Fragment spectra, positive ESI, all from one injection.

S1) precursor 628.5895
above 70% of base peak:
628.5977
30-70%:
593.5503 [C38H73O4+ (loss of H2O + NH3)]
10-30%:
341.3064 [C21H41O3+]
below 10%:
313.2762 [C19H37O3+]; 327.2906 [C20H39O3+]; 411.3469; 467.4303; 610.6144; 626.5954
Annotation?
Fragments are those of a diacylglycerol. Mass fits DG 17:0_18:0, C38H74O5, as [M+NH4]+. Elutes at 512 s.

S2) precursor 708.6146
above 70% of base peak:
411.3461 [C25H47O4+]; 435.3463 [C27H47O4+]; 575.5045 [C37H67O4+]
30-70%:
59.0632; 409.3306 [C25H45O4+]; 463.3754
10-30%:
437.3644 [C27H49O4+]; 491.4096 [C31H55O4+]; 519.4418 [C33H59O4+]; 547.4722 [C35H63O4+]; 603.5379 [C39H71O4+]; 632.6354
below 10%:
263.2354; 264.2690 [C18H34N+]; 319.2607; 439.3733; 493.4312; 521.4621; 650.6473; 672.6217
What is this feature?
The ion is C43H82NO6+. Likely class: Glycerolipids. Elutes at 530 s.

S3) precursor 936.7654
above 70% of base peak:
936.7524
30-70%:
901.7276
10-30%:
575.5036; 599.5020; 601.5197
below 10%:
573.4908 [C37H65O4+]; 619.4769; 621.4889 [C39H66NaO4+]
Best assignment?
The ion is C57H103NNaO7+. This ion alone may not settle the call. Elutes at 537 s.

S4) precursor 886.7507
above 70% of base peak:
886.7501 [precursor]
30-70%:
589.4830 [C37H65O5+]
10-30%:
587.4673 [C37H63O5+]; 599.5059 [C39H67O4+]; 601.5197 [C39H69O4+]; 851.7112 [C55H95O6+ (loss of H2O + NH3)]; 869.7253 [C55H97O7+ (loss of NH3)]
below 10%:
277.2189; 549.4880 [C35H65O4+]; 551.5044 [C35H67O4+]; 567.4371; 569.4499; 573.4914 [C37H65O4+]; 575.5079 [C37H67O4+]; 591.4990 [C37H67O5+]; 595.4725; 603.5312; 613.4842 [C39H65O5+]; 615.4967; 883.9178
What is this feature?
Ion formula probably C55H100NO7+. Elutes at 544 s.

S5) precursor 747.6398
above 70% of base peak:
747.6315 [precursor]
10-30%:
524.4694; 681.6226
below 10%:
59.0625; 88.0788; 88.1138; 184.0752; 185.0780; 369.3463; 369.3639; 431.2855; 474.3632; 501.4059 [C29H58O4P+]; 502.3948; 523.4728; 640.6258; 641.6365; 679.6246; 680.6240; 687.5734 [C40H80O6P+ (loss of C2H8N2)]; 687.6085 [C41H84O5P+ (loss of CH4N2O)]; 687.6381; 689.5770
Best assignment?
Level 3: SM 37:0;O2 | C42H87N2O6P | [M+H]+. Elutes at 552 s.

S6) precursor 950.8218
above 70% of base peak:
605.5508 [C39H73O4+]
30-70%:
116.1442; 649.5146; 651.5326
10-30%:
88.1133; 603.5295; 627.5404 [C41H71O4+]; 629.5491 [C41H73O4+]; 933.7999
below 10%:
89.1182; 117.1470; 118.0870; 339.2878; 575.5023 [C37H67O4+]; 577.5092; 577.5358 [C41H69O+]; 578.5125; 604.5305; 653.5470; 677.5432; 876.8107; 881.7657; 882.7598 [C56H100NO6+ (loss of C5H8)]; 932.8624; 933.7615
Best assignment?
The ion is C61H108NO6+. Likely class: Glycerolipids. Elutes at 631 s.

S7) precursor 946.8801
above 70% of base peak:
946.8756 [precursor]
10-30%:
649.6017; 673.6118 [C44H81O4+]
below 10%:
88.1135; 369.3495; 549.4836; 575.5032 [C37H67O4+]; 577.5170; 589.5239 [C38H69O4+]; 603.5317; 605.5471; 645.5820 [C42H77O4+]; 646.5862; 647.5946; 661.6123 [C43H81O4+]; 675.6311 [C44H83O4+]; 687.6382; 689.6446 [C45H85O4+]; 701.6444 [C46H85O4+]; 929.8398
Which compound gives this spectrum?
Precursor ion composition C60H116NO6+; no structure assigned. Elutes at 669 s.

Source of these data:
Sample metadata: run type: pooled QC; method: reversed-phase LC-MS, positive mode, QTOF
Title: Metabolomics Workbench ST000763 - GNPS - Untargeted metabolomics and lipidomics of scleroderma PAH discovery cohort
